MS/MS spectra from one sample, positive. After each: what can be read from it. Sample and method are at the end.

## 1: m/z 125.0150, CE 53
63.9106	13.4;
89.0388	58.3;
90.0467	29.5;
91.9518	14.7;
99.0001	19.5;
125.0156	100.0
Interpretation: Ion formula C7H6Cl+; adduct and structure open. Confidence 0.98. tR 149 s.
Fragment ions: 125.0156 precursor; 99.0001 C5H4Cl+ loss of C2H2; 90.0467 C7H6+•; 89.0388 C7H5+ loss of HCl

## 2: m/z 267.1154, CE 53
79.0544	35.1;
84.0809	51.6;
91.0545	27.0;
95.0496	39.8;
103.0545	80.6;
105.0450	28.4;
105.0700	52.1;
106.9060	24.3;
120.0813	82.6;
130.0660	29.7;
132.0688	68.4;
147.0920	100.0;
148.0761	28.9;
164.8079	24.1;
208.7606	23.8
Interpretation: Best ion formula, uncertain: C13H19N2O2S+. Confidence 0.52. tR 147 s.
Possible structures for C13H18N2O2S [M+H]+ (probability): COCCC(=O)SC(N)=Nc1c(C)cccc1C, p=8%; COC(=O)CCSC(N)=Nc1c(C)cccc1C (in silico), p=7%; other, p=85%
Fragment ions: 148.0761 C9H10NO+; 147.0920 C9H11N2+; 132.0688 C8H8N2+•; 130.0660 C9H8N+; 120.0813 C8H10N+; 105.0700 C8H9+; 105.0450 C6H5N2+; 103.0545 C8H7+; 95.0496 C6H7O+; 91.0545 C7H7+; 84.0809 C5H10N+; 79.0544 C6H7+

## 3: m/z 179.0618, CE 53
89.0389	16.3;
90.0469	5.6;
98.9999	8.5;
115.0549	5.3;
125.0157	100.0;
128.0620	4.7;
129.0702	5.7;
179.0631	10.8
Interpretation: Ion formula C11H12Cl+; adduct and structure open. Confidence 0.99. tR 149 s.
Fragment ions: 179.0631 precursor; 129.0702 C10H9+ loss of CH3Cl; 125.0157 C7H6Cl+ loss of C4H6; 115.0549 C9H7+ loss of C2H5Cl; 98.9999 C5H4Cl+ loss of C6H8; 89.0389 C7H5+ loss of C4H7Cl

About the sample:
Sample origin: Rattus norvegicus
Acquired on: Thermo Q Exactive Orbitrap
Study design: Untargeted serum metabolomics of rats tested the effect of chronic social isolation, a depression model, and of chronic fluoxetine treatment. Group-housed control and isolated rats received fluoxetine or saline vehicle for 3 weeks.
This injection: health: chronic social isolation (depression model); time: 3 weeks treatment; material: serum; treatment: vehicle (saline); chromatography: HILIC; SeQuant ZIC-HILIC (150 x 2.1mm,5um)
Title: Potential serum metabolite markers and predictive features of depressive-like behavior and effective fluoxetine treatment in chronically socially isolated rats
